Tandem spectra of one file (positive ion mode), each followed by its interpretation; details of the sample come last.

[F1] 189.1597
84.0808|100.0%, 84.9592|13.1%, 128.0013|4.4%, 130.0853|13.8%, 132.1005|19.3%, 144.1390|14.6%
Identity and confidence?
The ion is C9H21N2O2+. Class: Carboxylic acids and derivatives. Estimated probability 1.00. Retention 0.2 min.
Peak assignments: 84.0808 C5H10N+ | 144.1390 C8H18NO+ (CH3NO lost)

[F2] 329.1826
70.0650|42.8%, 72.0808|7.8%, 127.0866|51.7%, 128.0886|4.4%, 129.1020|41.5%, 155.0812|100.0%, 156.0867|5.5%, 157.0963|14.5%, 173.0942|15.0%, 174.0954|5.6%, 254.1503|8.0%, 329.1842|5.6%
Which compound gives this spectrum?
Likely formula C14H24N4O5 ([M+H]+, ion C14H25N4O5+). Class: Polypeptides. Estimated probability 1.00. Retention 0.4 min.
Ranked candidates for C14H24N4O5 [M+H]+: CC(C)C(NC(=O)CNC(=O)C1CCCN1)C(=O)NCC(=O)O (in silico): 0.22 | none of these: 0.78
Peak assignments: 70.0650 C4H8N+ | 72.0808 C4H10N+ | 127.0866 C6H11N2O+ | 129.1020 C6H13N2O+ | 155.0812 C7H11N2O2+ | 173.0942 C10H11N3+• | 254.1503 C12H20N3O3+ (C2H5NO2 lost) | 329.1842 C14H25N4O5+ (precursor)

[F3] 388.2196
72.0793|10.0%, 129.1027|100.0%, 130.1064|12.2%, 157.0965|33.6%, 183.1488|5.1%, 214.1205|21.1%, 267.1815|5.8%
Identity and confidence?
Likely formula C16H29N5O6 ([M+H]+, ion C16H30N5O6+). Class: Polypeptides. Estimated probability 0.93. Retention 0.8 min.
Peak assignments: 129.1027 C6H13N2O+ | 157.0965 C7H13N2O2+ | 183.1488 C10H19N2O+ | 267.1815 C13H23N4O2+

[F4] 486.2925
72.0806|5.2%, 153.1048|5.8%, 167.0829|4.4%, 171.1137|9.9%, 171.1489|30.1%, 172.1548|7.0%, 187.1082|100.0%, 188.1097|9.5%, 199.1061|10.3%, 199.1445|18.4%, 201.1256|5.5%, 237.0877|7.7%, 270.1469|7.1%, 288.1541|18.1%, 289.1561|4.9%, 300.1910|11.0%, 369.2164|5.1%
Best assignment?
Likely formula C22H39N5O7 ([M+H]+, ion C22H40N5O7+). Class: Polypeptides. Estimated probability 0.96. Retention 1.3 min.
Ranked candidates for C22H39N5O7 [M+H]+: CC(NC(=O)C1CCCN1C(=O)C(NC(=O)C(NC(=O)C(N)C(C)C)C(C)C)C(C)O)C(=O)O (in silico): 0.18 | none of these: 0.82
Peak assignments: 72.0806 C4H10N+ | 171.1137 C8H15N2O2+ | 171.1489 C9H19N2O+ | 187.1082 C8H15N2O3+ | 199.1061 C7H13N5O2+• | 199.1445 C10H19N2O2+ | 237.0877 C11H13N2O4+ | 300.1910 C14H26N3O4+

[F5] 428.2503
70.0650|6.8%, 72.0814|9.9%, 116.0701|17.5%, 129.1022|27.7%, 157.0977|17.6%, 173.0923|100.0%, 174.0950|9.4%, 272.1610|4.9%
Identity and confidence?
Likely formula C19H33N5O6 ([M+H]+, ion C19H34N5O6+). Class: Polypeptides. Estimated probability 0.98. Retention 2.2 min.
Ranked candidates for C19H33N5O6 [M+H]+: CC(C)C(NC(=O)CN)C(=O)NC(C(=O)NCC(=O)N1CCCC1C(=O)O)C(C)C (in silico): 0.17 | CC(C)C(N)C(=O)NCC(=O)NC(C(=O)NCC(=O)N1CCCC1C(=O)O)C(C)C (in silico): 0.05 | none of these: 0.78
Peak assignments: 70.0650 C4H8N+ | 72.0814 C4H10N+ | 116.0701 C5H10NO2+ | 129.1022 C6H13N2O+ | 157.0977 C7H13N2O2+ | 173.0923 C7H13N2O3+ | 272.1610 C12H22N3O4+

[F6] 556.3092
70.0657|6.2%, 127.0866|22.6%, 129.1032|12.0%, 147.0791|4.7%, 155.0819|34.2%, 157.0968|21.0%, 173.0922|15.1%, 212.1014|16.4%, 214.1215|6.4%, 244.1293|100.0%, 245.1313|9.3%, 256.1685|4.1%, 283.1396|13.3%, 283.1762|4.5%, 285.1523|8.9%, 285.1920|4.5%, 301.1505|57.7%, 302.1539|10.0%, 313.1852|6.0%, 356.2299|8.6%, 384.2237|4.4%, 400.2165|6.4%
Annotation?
Likely formula C24H41N7O8 ([M+H]+, ion C24H42N7O8+). Class: Polypeptides. Estimated probability 0.91. Retention 2.3 min.
Peak assignments: 70.0657 C4H8N+ | 127.0866 C6H11N2O+ | 129.1032 C6H13N2O+ | 155.0819 C7H11N2O2+ | 157.0968 C7H13N2O2+ | 173.0922 C7H13N2O3+ | 244.1293 C10H18N3O4+ | 285.1523 C7H21N6O6+ | 285.1920 C13H25N4O3+ | 301.1505 C12H21N4O5+ | 313.1852 C13H29O8+ | 356.2299 C16H30N5O4+ | 384.2237 C17H30N5O5+ | 400.2165 C12H30N7O8+

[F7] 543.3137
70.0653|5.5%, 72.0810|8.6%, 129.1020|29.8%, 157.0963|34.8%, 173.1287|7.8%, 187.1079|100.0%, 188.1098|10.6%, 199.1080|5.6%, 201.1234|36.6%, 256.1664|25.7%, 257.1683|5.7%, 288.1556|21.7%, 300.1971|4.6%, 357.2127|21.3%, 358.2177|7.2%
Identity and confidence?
Likely formula C24H42N6O8 ([M+H]+, ion C24H43N6O8+). Class: Polypeptides. Estimated probability 0.95. Retention 2.3 min.
Peak assignments: 70.0653 C4H8N+ | 72.0810 C4H10N+ | 129.1020 C6H13N2O+ | 173.1287 C8H17N2O2+ | 187.1079 C8H15N2O3+ | 199.1080 C9H15N2O3+ | 201.1234 C9H17N2O3+ | 256.1664 C12H22N3O3+ | 288.1556 C12H22N3O5+ | 300.1971 C19H26NO2+ | 357.2127 C16H29N4O5+

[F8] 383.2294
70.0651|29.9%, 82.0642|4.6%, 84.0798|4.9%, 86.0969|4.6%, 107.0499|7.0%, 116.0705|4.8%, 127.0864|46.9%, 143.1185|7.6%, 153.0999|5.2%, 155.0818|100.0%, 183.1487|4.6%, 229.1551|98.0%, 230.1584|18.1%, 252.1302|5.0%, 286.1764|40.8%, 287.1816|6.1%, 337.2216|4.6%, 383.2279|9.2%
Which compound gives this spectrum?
Likely formula C18H30N4O5 ([M+H]+, ion C18H31N4O5+). Class: Polypeptides. Estimated probability 0.98. Retention 2.5 min.
Ranked candidates for C18H30N4O5 [M+H]+: CCC(C)C(NC(=O)C1CCCN1C(=O)CNC(=O)C1CCCN1)C(=O)O (in silico): 0.13 | CC(C)CC(NC(=O)C1CCCN1C(=O)CNC(=O)C1CCCN1)C(=O)O (in silico): 0.05 | none of these: 0.82
Peak assignments: 70.0651 C4H8N+ | 86.0969 C5H12N+ | 107.0499 C7H7O+ | 116.0705 C5H10NO2+ | 127.0864 C6H11N2O+ | 143.1185 C7H15N2O+ | 155.0818 C7H11N2O2+ | 183.1487 C10H19N2O+ | 229.1551 C11H21N2O3+ | 286.1764 C13H24N3O4+ (C5H7NO lost) | 383.2279 C18H31N4O5+ (precursor)

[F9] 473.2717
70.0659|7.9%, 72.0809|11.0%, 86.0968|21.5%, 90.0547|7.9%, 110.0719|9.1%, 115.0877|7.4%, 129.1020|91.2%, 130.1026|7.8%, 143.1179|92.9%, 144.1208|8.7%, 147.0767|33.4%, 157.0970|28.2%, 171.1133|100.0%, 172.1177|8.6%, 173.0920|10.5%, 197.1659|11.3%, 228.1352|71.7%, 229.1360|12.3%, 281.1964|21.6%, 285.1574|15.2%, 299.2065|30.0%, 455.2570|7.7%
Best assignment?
Likely formula C20H36N6O7 ([M+H]+, ion C20H37N6O7+). Class: Polypeptides. Estimated probability 0.92. Retention 2.6 min.
Ranked candidates for C20H36N6O7 [M+H]+: CC(C)CC(NC(=O)CN)C(=O)NCC(=O)NC(C(=O)NCC(=O)NC(C)C(=O)O)C(C)C (in silico): 0.11 | none of these: 0.89
Peak assignments: 70.0659 C4H8N+ | 72.0809 C4H10N+ | 86.0968 C5H12N+ | 90.0547 C3H8NO2+ | 110.0719 C5H8N3+ | 129.1020 C6H13N2O+ | 143.1179 C7H15N2O+ | 147.0767 C5H11N2O3+ | 157.0970 C7H13N2O2+ | 171.1133 C8H15N2O2+ | 173.0920 C7H13N2O3+ | 197.1659 C11H21N2O+ | 228.1352 C10H18N3O3+ | 281.1964 C13H29O6+ | 285.1574 C14H23NO5+•

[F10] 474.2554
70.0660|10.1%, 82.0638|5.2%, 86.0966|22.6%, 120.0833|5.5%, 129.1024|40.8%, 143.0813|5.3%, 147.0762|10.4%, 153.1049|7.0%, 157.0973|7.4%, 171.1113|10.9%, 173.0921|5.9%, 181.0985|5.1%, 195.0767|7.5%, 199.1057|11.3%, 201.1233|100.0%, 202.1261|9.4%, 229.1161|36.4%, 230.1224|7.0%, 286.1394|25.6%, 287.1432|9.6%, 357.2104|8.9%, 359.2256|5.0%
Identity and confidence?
Likely formula C20H35N5O8 ([M+H]+, ion C20H36N5O8+). Class: Polypeptides. Estimated probability 0.93. Retention 2.7 min.
Peak assignments: 70.0660 C4H8N+ | 86.0966 C5H12N+ | 129.1024 C6H13N2O+ | 143.0813 C6H11N2O2+ | 147.0762 C5H11N2O3+ | 157.0973 C7H13N2O2+ | 173.0921 C7H13N2O3+ | 195.0767 C9H11N2O3+ | 199.1057 C7H13N5O2+• | 201.1233 C9H17N2O3+ | 286.1394 C12H20N3O5+

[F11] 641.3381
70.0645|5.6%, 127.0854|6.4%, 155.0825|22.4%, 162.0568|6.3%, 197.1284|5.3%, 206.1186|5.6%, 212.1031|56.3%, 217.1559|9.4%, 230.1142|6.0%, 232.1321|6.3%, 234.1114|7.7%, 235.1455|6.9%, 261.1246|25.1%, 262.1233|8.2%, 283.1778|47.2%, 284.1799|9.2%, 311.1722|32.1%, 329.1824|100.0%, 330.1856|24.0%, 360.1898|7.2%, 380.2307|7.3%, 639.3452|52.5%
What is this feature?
No confident match or formula. Retention 2.8 min.

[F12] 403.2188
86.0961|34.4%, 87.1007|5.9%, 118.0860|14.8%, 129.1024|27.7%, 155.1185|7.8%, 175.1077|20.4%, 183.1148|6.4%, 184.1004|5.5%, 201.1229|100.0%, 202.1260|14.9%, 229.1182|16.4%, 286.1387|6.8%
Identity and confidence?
Likely formula C17H30N4O7 ([M+H]+, ion C17H31N4O7+). Estimated probability 0.97. Retention 2.8 min.
Ranked candidates for C17H30N4O7 [M+H]+: CC(C)CC(NC(=O)C(N)CC(=O)O)C(=O)NCC(=O)NC(C(=O)O)C(C)C (in silico): 0.05 | CCC(C)C(NC(=O)C(N)CC(=O)O)C(=O)NCC(=O)NC(C(=O)O)C(C)C (in silico): 0.05 | none of these: 0.90
Peak assignments: 86.0961 C5H12N+ | 118.0860 C5H12NO2+ | 129.1024 C6H13N2O+ | 155.1185 C8H15N2O+ | 175.1077 C7H15N2O3+ | 201.1229 C9H17N2O3+ | 229.1182 C10H17N2O4+

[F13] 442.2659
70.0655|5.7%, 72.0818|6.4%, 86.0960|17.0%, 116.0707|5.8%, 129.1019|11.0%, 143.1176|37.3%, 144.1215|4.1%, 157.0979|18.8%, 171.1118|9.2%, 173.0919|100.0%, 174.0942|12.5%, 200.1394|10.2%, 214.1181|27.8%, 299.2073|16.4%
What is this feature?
Likely formula C20H35N5O6 ([M+H]+, ion C20H36N5O6+). Class: Polypeptides. Estimated probability 0.95. Retention 2.8 min.
Peak assignments: 70.0655 C4H8N+ | 72.0818 C4H10N+ | 86.0960 C5H12N+ | 116.0707 C5H10NO2+ | 129.1019 C6H13N2O+ | 143.1176 C7H15N2O+ | 157.0979 C7H13N2O2+ | 173.0919 C7H13N2O3+ | 200.1394 C9H18N3O2+ | 214.1181 C9H16N3O3+ | 299.2073 C14H27N4O3+

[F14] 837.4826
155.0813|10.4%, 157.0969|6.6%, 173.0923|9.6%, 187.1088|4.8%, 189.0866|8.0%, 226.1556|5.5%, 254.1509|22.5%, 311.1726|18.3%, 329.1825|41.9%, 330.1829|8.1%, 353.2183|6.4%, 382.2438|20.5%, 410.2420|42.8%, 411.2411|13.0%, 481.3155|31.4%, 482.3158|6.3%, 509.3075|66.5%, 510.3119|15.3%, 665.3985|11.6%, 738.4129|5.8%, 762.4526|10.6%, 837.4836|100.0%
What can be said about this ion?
Likely formula C38H64N10O11 ([M+H]+, ion C38H65N10O11+). Class: Polypeptides. Estimated probability 0.91. Retention 3.3 min.
Ranked candidates for C38H64N10O11 [M+H]+: CC(C)C(N)C(=O)N1CCCC1C(=O)NCC(=O)NC(C(=O)NCC(=O)NC(C(=O)N1CCCC1C(=O)NCC(=O)NC(C(=O)NCC(=O)O)C(C)C)C(C)C)C(C)C: 0.46 | none of these: 0.54
Peak assignments: 155.0813 C7H11N2O2+ | 157.0969 C7H13N2O2+ | 173.0923 C7H13N2O3+ | 187.1088 C8H15N2O3+ | 189.0866 C7H13N2O4+ | 226.1556 C11H20N3O2+ | 254.1509 C12H20N3O3+ | 410.2420 C20H28N9O+ | 665.3985 C31H53N8O8+ | 738.4129 C33H56N9O10+ (C5H9NO lost) | 762.4526 C36H60N9O9+ (C2H5NO2 lost) | 837.4836 C38H65N10O11+ (precursor)

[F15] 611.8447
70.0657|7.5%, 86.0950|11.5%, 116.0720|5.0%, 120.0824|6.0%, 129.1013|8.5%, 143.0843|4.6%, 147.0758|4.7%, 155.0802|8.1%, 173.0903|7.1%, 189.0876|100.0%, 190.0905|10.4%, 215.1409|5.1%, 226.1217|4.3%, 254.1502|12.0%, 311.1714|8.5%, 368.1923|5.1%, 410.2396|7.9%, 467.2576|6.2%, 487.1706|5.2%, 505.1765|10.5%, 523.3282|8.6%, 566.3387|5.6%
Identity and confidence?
Not annotated. Retention 3.6 min.

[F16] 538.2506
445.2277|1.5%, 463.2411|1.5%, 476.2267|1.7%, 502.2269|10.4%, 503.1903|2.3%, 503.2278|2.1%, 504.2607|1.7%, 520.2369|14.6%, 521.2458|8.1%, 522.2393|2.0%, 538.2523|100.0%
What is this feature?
Level 4: C27H33FN7O2P | [M+H]+. Retention 5.0 min.

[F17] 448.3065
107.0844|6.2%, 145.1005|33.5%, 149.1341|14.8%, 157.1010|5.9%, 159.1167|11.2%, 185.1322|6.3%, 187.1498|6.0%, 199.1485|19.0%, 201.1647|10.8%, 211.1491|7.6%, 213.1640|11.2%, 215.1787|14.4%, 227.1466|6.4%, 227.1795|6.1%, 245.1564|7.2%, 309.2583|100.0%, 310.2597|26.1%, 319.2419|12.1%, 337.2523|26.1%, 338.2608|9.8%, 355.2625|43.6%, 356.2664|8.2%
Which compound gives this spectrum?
The ion is C26H42NO5+. Class: Steroids and steroid derivatives. Estimated probability 1.00. Retention 5.0 min.
Peak assignments: 145.1005 C11H13+ | 157.1010 C12H13+ | 159.1167 C12H15+ | 185.1322 C14H17+ | 199.1485 C15H19+ | 201.1647 C15H21+ | 211.1491 C16H19+ | 213.1640 C16H21+ | 215.1787 C16H23+ | 227.1795 C17H23+ | 309.2583 C23H33+ | 319.2419 C24H31+ | 337.2523 C24H33O+ | 355.2625 C24H35O2+ (C2H7NO3 lost)

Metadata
Sample origin: Acinonyx jubatus
Instrument: maXis
This injection: material: feces; treatment: diet transition phase 2; extract: 50% methanol; method: C18 UHPLC, maXis Q-TOF, positive mode
Study: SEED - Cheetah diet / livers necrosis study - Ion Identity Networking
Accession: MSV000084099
